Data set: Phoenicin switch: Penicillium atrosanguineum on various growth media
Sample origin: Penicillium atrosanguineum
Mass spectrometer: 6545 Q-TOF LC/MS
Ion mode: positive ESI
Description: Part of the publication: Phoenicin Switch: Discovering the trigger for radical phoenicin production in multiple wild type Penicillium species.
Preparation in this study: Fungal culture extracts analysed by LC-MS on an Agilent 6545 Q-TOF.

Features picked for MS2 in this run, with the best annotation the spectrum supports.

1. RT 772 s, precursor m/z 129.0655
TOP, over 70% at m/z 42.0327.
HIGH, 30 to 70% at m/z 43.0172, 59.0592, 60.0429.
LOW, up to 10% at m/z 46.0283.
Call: Composition C5H9N2O2+; not identified further.
Assigned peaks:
  42.0327 C2H4N+
  43.0172 C2H3O+
  46.0283 CH4NO+
  59.0592 C2H7N2+

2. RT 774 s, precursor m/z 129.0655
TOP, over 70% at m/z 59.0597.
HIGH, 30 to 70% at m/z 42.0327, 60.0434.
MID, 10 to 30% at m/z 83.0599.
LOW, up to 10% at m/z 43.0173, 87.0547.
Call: Composition C5H9N2O2+; not identified further.
Assigned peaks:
  42.0327 C2H4N+
  43.0173 C2H3O+
  59.0597 C2H7N2+
  60.0434 C2H6NO+
  83.0599 C4H7N2+
  87.0547 C3H7N2O+

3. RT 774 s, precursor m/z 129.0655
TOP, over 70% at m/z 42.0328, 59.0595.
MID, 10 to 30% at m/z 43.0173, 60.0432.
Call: Composition C5H9N2O2+; not identified further.
Assigned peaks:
  42.0328 C2H4N+
  43.0173 C2H3O+
  59.0595 C2H7N2+

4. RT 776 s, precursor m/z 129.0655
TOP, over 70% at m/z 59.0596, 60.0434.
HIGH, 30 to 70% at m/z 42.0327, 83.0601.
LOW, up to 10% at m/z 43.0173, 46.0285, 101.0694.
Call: Composition C5H9N2O2+; not identified further.
Assigned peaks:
  42.0327 C2H4N+
  43.0173 C2H3O+
  59.0596 C2H7N2+
  60.0434 C2H6NO+
  83.0601 C4H7N2+

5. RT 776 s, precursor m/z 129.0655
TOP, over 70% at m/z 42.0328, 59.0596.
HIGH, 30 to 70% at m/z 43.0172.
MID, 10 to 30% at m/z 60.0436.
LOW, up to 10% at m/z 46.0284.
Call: Composition C5H9N2O2+; not identified further.
Assigned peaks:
  42.0328 C2H4N+
  43.0172 C2H3O+
  46.0284 CH4NO+
  59.0596 C2H7N2+
  60.0436 C2H6NO+

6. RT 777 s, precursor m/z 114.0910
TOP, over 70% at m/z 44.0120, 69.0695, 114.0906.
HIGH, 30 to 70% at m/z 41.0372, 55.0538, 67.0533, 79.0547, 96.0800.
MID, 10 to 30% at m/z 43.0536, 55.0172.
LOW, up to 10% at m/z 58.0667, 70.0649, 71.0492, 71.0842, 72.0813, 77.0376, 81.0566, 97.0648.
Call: C6H11NO, seen as [M+H]+; assigned to Caprolactam, OC1=NCCCCC1. Likely class: Lactams.
Assigned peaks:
  43.0536 C3H7+
  44.0120 CH2NO+
  55.0172 C3H3O+
  55.0538 C4H7+
  67.0533 C5H7+
  69.0695 C5H9+
  70.0649 C4H8N+
  71.0492 C4H7O+
  72.0813 C4H10N+
  79.0547 C6H7+
  96.0800 C6H10N+
  97.0648 C6H9O+
  114.0906 C6H12NO+ precursor
Ranked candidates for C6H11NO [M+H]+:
  0.94 Caprolactam, OC1=NCCCCC1
  0.03 Cyclohexanone oxime, ON=C1CCCCC1
  0.03 not listed

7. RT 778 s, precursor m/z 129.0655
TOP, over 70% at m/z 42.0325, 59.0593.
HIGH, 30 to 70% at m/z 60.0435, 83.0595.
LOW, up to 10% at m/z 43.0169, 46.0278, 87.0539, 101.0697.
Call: Composition C5H9N2O2+; not identified further.
Assigned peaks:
  43.0169 C2H3O+
  59.0593 C2H7N2+
  60.0435 C2H6NO+
  83.0595 C4H7N2+

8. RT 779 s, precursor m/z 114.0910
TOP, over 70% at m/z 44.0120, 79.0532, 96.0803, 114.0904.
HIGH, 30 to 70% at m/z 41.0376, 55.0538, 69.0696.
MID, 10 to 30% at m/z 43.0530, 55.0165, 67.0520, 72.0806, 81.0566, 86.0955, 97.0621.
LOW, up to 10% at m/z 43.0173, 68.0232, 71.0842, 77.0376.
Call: Putatively Caprolactam (C6H11NO, [M+H]+): O=C1CCCCCN1 Alternative with the same formula: Cyclohexanone oxime (ON=C1CCCCC1).
Assigned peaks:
  41.0376 C3H5+
  44.0120 CH2NO+
  55.0538 C4H7+
  69.0696 C5H9+
  72.0806 C4H10N+
  79.0532 C6H7+
  86.0955 C5H12N+
  96.0803 C6H10N+
  114.0904 C6H12NO+ precursor

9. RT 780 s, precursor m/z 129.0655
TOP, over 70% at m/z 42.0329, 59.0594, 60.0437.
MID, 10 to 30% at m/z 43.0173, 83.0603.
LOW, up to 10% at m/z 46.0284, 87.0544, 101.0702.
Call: Composition C5H9N2O2+; not identified further.
Assigned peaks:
  42.0329 C2H4N+
  43.0173 C2H3O+
  46.0284 CH4NO+
  59.0594 C2H7N2+
  60.0437 C2H6NO+
  83.0603 C4H7N2+
  87.0544 C3H7N2O+
  101.0702 C4H9N2O+

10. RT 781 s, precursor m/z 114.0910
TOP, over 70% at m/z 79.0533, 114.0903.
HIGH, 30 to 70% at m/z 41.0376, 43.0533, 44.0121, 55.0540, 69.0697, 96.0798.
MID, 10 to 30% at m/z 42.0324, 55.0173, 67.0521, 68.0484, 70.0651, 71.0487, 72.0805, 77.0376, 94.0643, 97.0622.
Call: C6H11NO, seen as [M+H]+; assigned to Caprolactam, OC1=NCCCCC1. Likely class: Lactams.
Assigned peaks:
  41.0376 C3H5+
  43.0533 C3H7+
  44.0121 CH2NO+
  55.0173 C3H3O+
  55.0540 C4H7+
  68.0484 C4H6N+
  69.0697 C5H9+
  70.0651 C4H8N+
  71.0487 C4H7O+
  72.0805 C4H10N+
  79.0533 C6H7+
  96.0798 C6H10N+
  114.0903 C6H12NO+ precursor
Ranked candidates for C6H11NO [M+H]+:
  0.94 Caprolactam, OC1=NCCCCC1
  0.03 Cyclohexanone oxime, ON=C1CCCCC1
  0.03 not listed

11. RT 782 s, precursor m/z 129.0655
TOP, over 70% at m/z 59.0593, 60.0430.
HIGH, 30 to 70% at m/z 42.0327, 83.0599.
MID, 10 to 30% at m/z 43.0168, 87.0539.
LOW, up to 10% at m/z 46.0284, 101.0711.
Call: Composition C5H9N2O2+; not identified further.
Assigned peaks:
  42.0327 C2H4N+
  43.0168 C2H3O+
  46.0284 CH4NO+
  59.0593 C2H7N2+
  83.0599 C4H7N2+
  101.0711 C4H9N2O+

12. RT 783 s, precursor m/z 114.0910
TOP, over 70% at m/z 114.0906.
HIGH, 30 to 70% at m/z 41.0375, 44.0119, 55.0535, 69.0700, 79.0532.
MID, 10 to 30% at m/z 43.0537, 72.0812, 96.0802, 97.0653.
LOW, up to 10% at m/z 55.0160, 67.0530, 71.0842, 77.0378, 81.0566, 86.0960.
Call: C6H11NO, seen as [M+H]+; assigned to Caprolactam, OC1=NCCCCC1.
Assigned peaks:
  41.0375 C3H5+
  43.0537 C3H7+
  55.0535 C4H7+
  69.0700 C5H9+
  72.0812 C4H10N+
  79.0532 C6H7+
  86.0960 C5H12N+
  96.0802 C6H10N+
  97.0653 C6H9O+
  114.0906 C6H12NO+ precursor
Ranked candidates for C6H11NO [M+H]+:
  0.94 Caprolactam, OC1=NCCCCC1
  0.03 Cyclohexanone oxime, ON=C1CCCCC1
  0.03 not listed

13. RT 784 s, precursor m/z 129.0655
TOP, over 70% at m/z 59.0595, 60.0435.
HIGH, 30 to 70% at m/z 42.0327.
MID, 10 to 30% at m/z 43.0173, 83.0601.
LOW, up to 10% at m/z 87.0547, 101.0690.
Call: Composition C5H9N2O2+; not identified further.
Assigned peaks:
  42.0327 C2H4N+
  43.0173 C2H3O+
  59.0595 C2H7N2+
  60.0435 C2H6NO+
  83.0601 C4H7N2+
  87.0547 C3H7N2O+

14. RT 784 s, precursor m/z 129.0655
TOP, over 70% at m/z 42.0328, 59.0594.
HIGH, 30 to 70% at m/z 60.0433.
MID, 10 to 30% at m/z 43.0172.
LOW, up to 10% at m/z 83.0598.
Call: Composition C5H9N2O2+; not identified further.
Assigned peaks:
  42.0328 C2H4N+
  43.0172 C2H3O+
  59.0594 C2H7N2+
  60.0433 C2H6NO+
  83.0598 C4H7N2+

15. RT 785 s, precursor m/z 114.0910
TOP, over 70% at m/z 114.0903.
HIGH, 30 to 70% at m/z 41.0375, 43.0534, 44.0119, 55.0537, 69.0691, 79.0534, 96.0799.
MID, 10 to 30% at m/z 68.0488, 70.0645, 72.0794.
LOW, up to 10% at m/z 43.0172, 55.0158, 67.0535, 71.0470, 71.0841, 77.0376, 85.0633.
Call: C6H11NO, seen as [M+H]+; assigned to Caprolactam, OC1=NCCCCC1. Likely class: Lactams.
Assigned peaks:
  41.0375 C3H5+
  43.0172 C2H3O+
  43.0534 C3H7+
  55.0537 C4H7+
  67.0535 C5H7+
  68.0488 C4H6N+
  69.0691 C5H9+
  70.0645 C4H8N+
  79.0534 C6H7+
  96.0799 C6H10N+
  114.0903 C6H12NO+ precursor
Ranked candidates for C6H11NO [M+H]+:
  0.94 Caprolactam, OC1=NCCCCC1
  0.03 Cyclohexanone oxime, ON=C1CCCCC1
  0.03 not listed

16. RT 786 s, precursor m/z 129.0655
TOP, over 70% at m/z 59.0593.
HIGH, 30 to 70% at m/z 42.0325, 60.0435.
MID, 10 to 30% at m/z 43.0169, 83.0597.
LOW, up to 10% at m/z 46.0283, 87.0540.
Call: Composition C5H9N2O2+; not identified further.
Assigned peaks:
  43.0169 C2H3O+
  46.0283 CH4NO+
  59.0593 C2H7N2+
  60.0435 C2H6NO+
  83.0597 C4H7N2+

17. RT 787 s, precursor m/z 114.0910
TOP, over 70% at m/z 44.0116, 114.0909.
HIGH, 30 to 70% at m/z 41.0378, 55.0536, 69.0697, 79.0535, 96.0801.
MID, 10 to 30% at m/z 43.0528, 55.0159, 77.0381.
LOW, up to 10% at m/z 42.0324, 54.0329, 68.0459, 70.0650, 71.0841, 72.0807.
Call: Level 2: Caprolactam | C6H11NO | [M+H]+ | O=C1CCCCCN1 The isomer Cyclohexanone oxime (ON=C1CCCCC1) fits about as well. Class: Organoheterocyclic compounds / Lactams.
Assigned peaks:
  41.0378 C3H5+
  54.0329 C3H4N+
  55.0536 C4H7+
  69.0697 C5H9+
  72.0807 C4H10N+
  79.0535 C6H7+
  96.0801 C6H10N+
  114.0909 C6H12NO+ precursor

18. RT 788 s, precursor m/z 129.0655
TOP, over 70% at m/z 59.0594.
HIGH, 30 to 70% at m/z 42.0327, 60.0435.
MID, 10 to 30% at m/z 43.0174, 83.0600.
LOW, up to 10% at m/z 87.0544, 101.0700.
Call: Composition C5H9N2O2+; not identified further.
Assigned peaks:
  42.0327 C2H4N+
  43.0174 C2H3O+
  59.0594 C2H7N2+
  60.0435 C2H6NO+
  83.0600 C4H7N2+
  87.0544 C3H7N2O+
  101.0700 C4H9N2O+

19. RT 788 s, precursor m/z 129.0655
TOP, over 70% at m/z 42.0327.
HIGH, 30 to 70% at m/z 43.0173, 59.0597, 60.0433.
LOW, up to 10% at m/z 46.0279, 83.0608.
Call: Composition C5H9N2O2+; not identified further.
Assigned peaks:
  42.0327 C2H4N+
  43.0173 C2H3O+
  46.0279 CH4NO+
  59.0597 C2H7N2+
  60.0433 C2H6NO+

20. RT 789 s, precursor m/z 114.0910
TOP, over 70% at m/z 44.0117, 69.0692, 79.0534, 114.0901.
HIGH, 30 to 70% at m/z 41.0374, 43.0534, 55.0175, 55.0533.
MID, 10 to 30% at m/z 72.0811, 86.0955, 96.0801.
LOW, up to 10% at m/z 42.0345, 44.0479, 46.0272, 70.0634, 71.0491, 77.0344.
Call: C6H11NO, seen as [M+H]+; assigned to Caprolactam, OC1=NCCCCC1. Likely class: Lactams.
Assigned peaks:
  42.0345 C2H4N+
  43.0534 C3H7+
  55.0175 C3H3O+
  55.0533 C4H7+
  69.0692 C5H9+
  71.0491 C4H7O+
  72.0811 C4H10N+
  79.0534 C6H7+
  86.0955 C5H12N+
  96.0801 C6H10N+
  114.0901 C6H12NO+ precursor
Ranked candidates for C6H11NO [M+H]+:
  0.93 Caprolactam, OC1=NCCCCC1
  0.03 Cyclohexanone oxime, ON=C1CCCCC1
  0.04 not listed

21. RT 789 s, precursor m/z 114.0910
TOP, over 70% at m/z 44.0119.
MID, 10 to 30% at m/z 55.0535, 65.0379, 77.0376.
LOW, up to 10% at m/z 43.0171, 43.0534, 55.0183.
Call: Formula C6H11NO, ion [M+H]+. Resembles Caprolactam (O=C1CCCCCN1) but not peak for peak; possibly an isomer. The spectrum does not separate it from Cyclohexanone oxime (ON=C1CCCCC1). Class: Lactams.
Assigned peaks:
  43.0171 C2H3O+
  43.0534 C3H7+
  44.0119 CH2NO+
  55.0183 C3H3O+
  55.0535 C4H7+

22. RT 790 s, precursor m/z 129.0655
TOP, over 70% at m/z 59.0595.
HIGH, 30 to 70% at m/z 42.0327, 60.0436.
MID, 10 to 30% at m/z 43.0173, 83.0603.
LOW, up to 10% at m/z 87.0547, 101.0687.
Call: Composition C5H9N2O2+; not identified further.
Assigned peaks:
  42.0327 C2H4N+
  43.0173 C2H3O+
  59.0595 C2H7N2+
  60.0436 C2H6NO+
  83.0603 C4H7N2+
  87.0547 C3H7N2O+

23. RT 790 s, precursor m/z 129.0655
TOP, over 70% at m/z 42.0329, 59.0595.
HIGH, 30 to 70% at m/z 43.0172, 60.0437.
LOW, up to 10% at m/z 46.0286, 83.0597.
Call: Composition C5H9N2O2+; not identified further.
Assigned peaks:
  42.0329 C2H4N+
  43.0172 C2H3O+
  46.0286 CH4NO+
  59.0595 C2H7N2+
  60.0437 C2H6NO+
  83.0597 C4H7N2+

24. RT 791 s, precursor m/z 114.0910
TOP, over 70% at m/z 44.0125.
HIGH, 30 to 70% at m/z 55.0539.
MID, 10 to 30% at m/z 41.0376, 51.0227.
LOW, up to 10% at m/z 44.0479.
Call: [M+H]+ of C6H11NO: Caprolactam, OC1=NCCCCC1, or an isomer much like it.
Assigned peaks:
  41.0376 C3H5+
  44.0125 CH2NO+
  51.0227 C4H3+
  55.0539 C4H7+
Ranked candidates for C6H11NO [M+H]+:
  0.42 Caprolactam, OC1=NCCCCC1
  0.58 not listed

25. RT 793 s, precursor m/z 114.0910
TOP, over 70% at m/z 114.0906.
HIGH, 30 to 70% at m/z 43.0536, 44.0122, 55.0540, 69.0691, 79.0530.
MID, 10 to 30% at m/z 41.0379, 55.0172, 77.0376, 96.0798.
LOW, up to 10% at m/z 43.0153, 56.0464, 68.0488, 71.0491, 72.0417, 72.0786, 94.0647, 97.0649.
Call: C6H11NO, seen as [M+H]+; assigned to Caprolactam, OC1=NCCCCC1. Likely class: Lactams.
Assigned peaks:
  41.0379 C3H5+
  43.0536 C3H7+
  44.0122 CH2NO+
  55.0172 C3H3O+
  55.0540 C4H7+
  68.0488 C4H6N+
  69.0691 C5H9+
  71.0491 C4H7O+
  79.0530 C6H7+
  96.0798 C6H10N+
  97.0649 C6H9O+
  114.0906 C6H12NO+ precursor
Ranked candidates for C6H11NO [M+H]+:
  0.94 Caprolactam, OC1=NCCCCC1
  0.03 Cyclohexanone oxime, ON=C1CCCCC1
  0.03 not listed

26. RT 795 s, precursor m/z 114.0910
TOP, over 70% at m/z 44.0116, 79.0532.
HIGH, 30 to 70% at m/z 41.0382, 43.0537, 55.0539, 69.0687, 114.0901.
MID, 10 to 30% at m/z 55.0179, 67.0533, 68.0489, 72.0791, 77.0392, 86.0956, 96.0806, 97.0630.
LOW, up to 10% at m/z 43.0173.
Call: C6H11NO, seen as [M+H]+; assigned to Caprolactam, OC1=NCCCCC1. Likely class: Lactams.
Assigned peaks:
  41.0382 C3H5+
  43.0173 C2H3O+
  43.0537 C3H7+
  55.0179 C3H3O+
  55.0539 C4H7+
  67.0533 C5H7+
  68.0489 C4H6N+
  69.0687 C5H9+
  79.0532 C6H7+
  86.0956 C5H12N+
  96.0806 C6H10N+
  114.0901 C6H12NO+ precursor
Ranked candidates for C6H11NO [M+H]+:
  0.94 Caprolactam, OC1=NCCCCC1
  0.03 Cyclohexanone oxime, ON=C1CCCCC1
  0.03 not listed

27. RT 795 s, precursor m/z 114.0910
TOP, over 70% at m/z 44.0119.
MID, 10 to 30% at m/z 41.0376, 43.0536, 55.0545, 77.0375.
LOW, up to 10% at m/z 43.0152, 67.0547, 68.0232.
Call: [M+H]+ of Caprolactam (C6H11NO); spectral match. O=C1CCCCCN1 Could also be Cyclohexanone oxime (ON=C1CCCCC1).
Assigned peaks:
  41.0376 C3H5+
  43.0536 C3H7+
  55.0545 C4H7+

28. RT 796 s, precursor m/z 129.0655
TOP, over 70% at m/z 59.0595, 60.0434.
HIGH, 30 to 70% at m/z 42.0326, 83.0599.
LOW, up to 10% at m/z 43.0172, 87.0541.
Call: Composition C5H9N2O2+; not identified further.
Assigned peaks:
  43.0172 C2H3O+
  59.0595 C2H7N2+
  60.0434 C2H6NO+
  83.0599 C4H7N2+
  87.0541 C3H7N2O+

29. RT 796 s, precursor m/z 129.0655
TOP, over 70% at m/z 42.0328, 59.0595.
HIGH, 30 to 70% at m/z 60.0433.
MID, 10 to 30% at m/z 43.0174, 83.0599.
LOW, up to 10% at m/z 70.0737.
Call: Composition C5H9N2O2+; not identified further.
Assigned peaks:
  42.0328 C2H4N+
  43.0174 C2H3O+
  59.0595 C2H7N2+
  60.0433 C2H6NO+
  83.0599 C4H7N2+
